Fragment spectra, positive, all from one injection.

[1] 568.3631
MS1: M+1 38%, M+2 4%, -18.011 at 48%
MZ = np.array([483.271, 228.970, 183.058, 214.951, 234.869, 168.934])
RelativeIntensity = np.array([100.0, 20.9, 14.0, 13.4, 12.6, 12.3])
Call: No confident match or formula. Elutes at 886 s. Energy setting: 23.

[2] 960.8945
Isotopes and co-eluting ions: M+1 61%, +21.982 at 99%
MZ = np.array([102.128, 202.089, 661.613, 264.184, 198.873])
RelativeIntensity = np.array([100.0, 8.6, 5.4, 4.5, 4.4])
assignment = ["", "", "C43H81O4+", "", ""]
Call: Ion formula C61H118NO6+; adduct and structure open. Likely class: Glycerolipids. Confidence 0.94. Elutes at 921 s. Energy setting: 23.

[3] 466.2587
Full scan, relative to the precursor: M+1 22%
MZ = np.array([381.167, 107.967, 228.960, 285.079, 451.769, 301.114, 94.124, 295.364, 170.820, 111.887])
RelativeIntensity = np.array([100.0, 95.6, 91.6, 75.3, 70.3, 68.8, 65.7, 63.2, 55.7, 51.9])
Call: No annotation. Elutes at 928 s. Energy setting: 23.

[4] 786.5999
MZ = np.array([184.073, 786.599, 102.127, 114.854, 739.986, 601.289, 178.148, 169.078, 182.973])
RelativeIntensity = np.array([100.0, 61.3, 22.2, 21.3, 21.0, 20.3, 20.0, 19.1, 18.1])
assignment = ["C5H15NO4P+", "precursor", "C6H16N+", "", "", "", "", "", ""]
Call: PC 36:2, C44H84NO8P, [M+H]+; phosphatidylcholine by its class-specific fragments. Elutes at 933 s. Energy setting: 23.

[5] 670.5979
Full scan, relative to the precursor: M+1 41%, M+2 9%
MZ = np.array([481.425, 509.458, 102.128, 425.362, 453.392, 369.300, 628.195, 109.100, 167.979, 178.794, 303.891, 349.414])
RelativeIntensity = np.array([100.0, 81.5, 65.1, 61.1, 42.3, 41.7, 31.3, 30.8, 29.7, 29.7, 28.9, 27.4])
assignment = ["C30H57O4+", "C32H61O4+", "", "C26H49O4+", "", "C22H41O4+", "", "", "", "", "", ""]
Call: Ion formula C40H80NO6+; adduct and structure open. Likely class: Glycerolipids. Confidence 0.99. Elutes at 943 s. Energy setting: 23.

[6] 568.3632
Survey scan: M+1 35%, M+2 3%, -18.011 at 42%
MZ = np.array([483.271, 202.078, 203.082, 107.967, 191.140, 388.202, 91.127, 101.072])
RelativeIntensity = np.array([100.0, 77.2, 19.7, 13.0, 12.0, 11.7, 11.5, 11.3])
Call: No confident match or formula. Elutes at 962 s. Energy setting: 23.

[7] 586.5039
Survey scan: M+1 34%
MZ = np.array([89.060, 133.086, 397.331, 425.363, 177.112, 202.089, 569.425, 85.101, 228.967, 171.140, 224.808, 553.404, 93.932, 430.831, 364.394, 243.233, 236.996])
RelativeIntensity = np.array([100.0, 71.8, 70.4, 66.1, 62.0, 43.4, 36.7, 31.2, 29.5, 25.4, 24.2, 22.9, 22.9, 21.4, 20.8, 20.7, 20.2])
assignment = ["", "", "C24H45O4+", "C26H49O4+", "", "", "", "C6H13+", "", "", "", "", "", "", "C25H50N+", "", ""]
Call: Ion formula C34H68NO6+; adduct and structure open. Likely class: Glycerolipids. Confidence 1.00. Elutes at 979 s. Energy setting: 23.

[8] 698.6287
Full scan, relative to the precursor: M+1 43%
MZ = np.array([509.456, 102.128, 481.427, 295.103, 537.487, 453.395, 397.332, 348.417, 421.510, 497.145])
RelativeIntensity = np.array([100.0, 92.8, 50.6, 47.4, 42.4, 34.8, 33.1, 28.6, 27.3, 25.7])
assignment = ["C32H61O4+", "", "", "", "C34H65O4+", "C28H53O4+", "", "", "", ""]
Call: Ion formula C42H84NO6+; adduct and structure open. Likely class: Glycerolipids. Confidence 0.99. Elutes at 1000 s. Energy setting: 23.

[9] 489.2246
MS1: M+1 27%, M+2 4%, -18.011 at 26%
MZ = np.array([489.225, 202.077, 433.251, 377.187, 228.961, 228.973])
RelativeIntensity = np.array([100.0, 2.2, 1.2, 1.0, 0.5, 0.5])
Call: Unassigned. Elutes at 1008 s. Energy setting: 23.

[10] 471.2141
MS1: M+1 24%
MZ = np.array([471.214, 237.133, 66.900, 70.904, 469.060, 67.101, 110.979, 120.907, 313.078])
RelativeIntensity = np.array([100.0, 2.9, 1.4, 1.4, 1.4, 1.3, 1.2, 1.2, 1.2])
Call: Not annotated. Elutes at 1064 s. Energy setting: 23.

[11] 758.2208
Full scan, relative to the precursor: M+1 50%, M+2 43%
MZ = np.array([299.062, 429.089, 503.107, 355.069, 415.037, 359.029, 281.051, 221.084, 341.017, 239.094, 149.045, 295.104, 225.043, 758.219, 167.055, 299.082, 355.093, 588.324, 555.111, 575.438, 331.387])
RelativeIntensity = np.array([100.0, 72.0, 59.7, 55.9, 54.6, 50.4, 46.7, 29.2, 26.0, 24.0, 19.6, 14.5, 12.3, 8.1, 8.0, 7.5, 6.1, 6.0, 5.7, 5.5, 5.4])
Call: Unassigned. Elutes at 1080 s. Energy setting: 23.

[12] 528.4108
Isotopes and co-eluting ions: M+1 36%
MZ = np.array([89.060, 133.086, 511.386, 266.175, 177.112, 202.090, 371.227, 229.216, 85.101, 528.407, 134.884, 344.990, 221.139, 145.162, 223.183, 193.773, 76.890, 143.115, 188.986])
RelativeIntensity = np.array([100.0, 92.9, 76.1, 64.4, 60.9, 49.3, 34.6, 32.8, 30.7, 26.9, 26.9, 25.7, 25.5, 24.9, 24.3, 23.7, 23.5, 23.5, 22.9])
assignment = ["C4H9O2+", "C6H13O3+", "", "C15H24NO3+", "C8H17O4+", "", "C16H35O9+", "C14H29O2+", "C6H13+", "precursor", "", "", "C10H21O5+", "", "", "", "", "", ""]
Call: Ion formula C26H58NO9+; adduct and structure open. Likely class: Organooxygen compounds. Confidence 0.98. Elutes at 1114 s. Energy setting: 23.

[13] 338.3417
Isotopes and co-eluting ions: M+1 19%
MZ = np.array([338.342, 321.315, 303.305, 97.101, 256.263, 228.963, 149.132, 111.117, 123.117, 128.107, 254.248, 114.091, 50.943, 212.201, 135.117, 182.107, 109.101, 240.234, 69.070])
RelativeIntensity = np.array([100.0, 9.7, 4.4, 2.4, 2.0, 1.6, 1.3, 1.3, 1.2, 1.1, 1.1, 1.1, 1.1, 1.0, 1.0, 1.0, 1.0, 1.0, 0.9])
assignment = ["precursor", "C22H41O+", "C22H39+", "C7H13+", "C16H34NO+", "", "C11H17+", "C8H15+", "C9H15+", "C7H14NO+", "C16H32NO+", "C6H12NO+", "", "C13H26NO+", "C10H15+", "", "C8H13+", "", "C5H9+"]
Call: Ion C22H44NO+, likely [M+H]+ of C22H43NO; structure open. Likely class: Fatty Acyls. Confidence 0.92. Elutes at 1136 s. Energy setting: 23.

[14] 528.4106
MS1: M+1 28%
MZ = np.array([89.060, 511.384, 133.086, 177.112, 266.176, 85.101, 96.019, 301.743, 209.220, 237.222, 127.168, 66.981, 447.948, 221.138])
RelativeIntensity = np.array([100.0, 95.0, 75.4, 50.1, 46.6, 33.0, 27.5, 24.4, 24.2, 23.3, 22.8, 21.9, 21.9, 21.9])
assignment = ["C4H9O2+", "C26H55O9+", "C6H13O3+", "C8H17O4+", "C15H24NO3+", "C6H13+", "", "", "", "C16H29O+", "", "", "", "C10H21O5+"]
Call: Ion formula C26H58NO9+; adduct and structure open. Likely class: Organooxygen compounds. Confidence 0.98. Elutes at 1140 s. Energy setting: 23.

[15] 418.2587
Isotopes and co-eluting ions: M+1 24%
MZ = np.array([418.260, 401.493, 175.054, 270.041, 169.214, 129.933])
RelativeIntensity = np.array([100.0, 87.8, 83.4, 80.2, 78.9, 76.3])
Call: No annotation. Elutes at 1176 s. Energy setting: 23.

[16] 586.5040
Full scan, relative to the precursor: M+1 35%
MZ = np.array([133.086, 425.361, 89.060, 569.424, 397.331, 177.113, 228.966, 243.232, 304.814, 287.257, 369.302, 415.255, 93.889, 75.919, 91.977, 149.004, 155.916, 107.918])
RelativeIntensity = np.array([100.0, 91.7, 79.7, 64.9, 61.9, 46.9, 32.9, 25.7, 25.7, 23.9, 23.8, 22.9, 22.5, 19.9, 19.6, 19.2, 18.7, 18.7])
assignment = ["", "C26H49O4+", "", "", "C24H45O4+", "", "", "C15H31O2+", "", "", "", "", "", "", "", "", "", ""]
Call: Ion formula probably C34H68NO6+. Elutes at 1182 s. Energy setting: 23.

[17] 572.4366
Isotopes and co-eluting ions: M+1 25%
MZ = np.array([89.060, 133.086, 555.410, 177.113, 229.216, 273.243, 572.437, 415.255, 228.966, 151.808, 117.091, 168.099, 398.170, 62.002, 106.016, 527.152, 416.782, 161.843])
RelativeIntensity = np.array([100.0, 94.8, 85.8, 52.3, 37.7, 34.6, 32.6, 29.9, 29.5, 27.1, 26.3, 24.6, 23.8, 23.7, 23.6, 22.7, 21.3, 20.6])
assignment = ["C4H9O2+", "C6H13O3+", "C28H59O10+", "C8H17O4+", "C14H29O2+", "C16H33O3+", "precursor", "C18H39O10+", "", "", "C6H13O2+", "", "", "", "", "", "", ""]
Call: Ion formula C28H62NO10+; adduct and structure open. Likely class: Organooxygen compounds. Confidence 0.99. Elutes at 1199 s. Energy setting: 23.

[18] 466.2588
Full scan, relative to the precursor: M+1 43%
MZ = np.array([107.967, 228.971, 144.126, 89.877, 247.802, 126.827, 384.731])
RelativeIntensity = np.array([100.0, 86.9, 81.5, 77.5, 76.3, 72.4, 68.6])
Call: No confident match or formula. Elutes at 1210 s. Energy setting: 23.

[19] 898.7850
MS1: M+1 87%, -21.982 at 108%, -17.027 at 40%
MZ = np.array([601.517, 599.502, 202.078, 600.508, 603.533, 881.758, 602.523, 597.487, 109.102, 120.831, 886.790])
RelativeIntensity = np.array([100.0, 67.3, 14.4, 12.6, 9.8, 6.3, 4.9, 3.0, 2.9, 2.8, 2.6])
assignment = ["C39H69O4+", "C39H67O4+", "C16H10+•", "", "C39H71O4+", "C57H101O6+", "", "", "", "", ""]
Call: Ion C57H104NO6+, likely [M+NH4]+ of C57H100O6; structure open. Likely class: Glycerolipids. Confidence 0.98. Elutes at 1273 s. Energy setting: 23.

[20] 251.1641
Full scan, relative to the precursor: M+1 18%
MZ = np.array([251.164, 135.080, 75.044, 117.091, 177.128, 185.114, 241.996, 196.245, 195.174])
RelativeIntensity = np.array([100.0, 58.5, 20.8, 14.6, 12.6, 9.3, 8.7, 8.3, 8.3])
assignment = ["precursor", "C9H11O+", "C3H7O2+", "C6H13O2+", "C12H17O+", "", "", "", "C13H23O+"]
Call: Ion formula C15H23O3+; adduct and structure open. Confidence 1.00. Elutes at 1333 s. Energy setting: 23.

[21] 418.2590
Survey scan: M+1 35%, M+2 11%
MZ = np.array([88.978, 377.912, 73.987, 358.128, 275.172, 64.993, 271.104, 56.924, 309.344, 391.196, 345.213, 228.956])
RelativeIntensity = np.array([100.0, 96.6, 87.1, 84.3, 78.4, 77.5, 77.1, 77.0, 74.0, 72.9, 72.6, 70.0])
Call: Not annotated. Elutes at 1381 s. Energy setting: 23.

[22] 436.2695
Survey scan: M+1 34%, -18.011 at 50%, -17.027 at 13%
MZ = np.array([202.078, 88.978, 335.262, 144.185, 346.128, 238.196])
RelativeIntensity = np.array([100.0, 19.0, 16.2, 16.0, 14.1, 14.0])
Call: No confident match or formula. Elutes at 1399 s. Energy setting: 23.

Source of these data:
Organism: Homo sapiens
Mass spectrometer: Thermo Orbitrap Exploris 240
Sample metadata: treatment: HCMV infection (TB40/E-GFP); material: cultured fibroblast cells; strain: HFF-hTERT fibroblasts; time: 48 hours post infection; chromatography: Reversed phase; Phenomenex Kinetex C18 (100 x 2.1mm,2.6um); sample source: Primary human fibroblast cells (HFF)
Dataset: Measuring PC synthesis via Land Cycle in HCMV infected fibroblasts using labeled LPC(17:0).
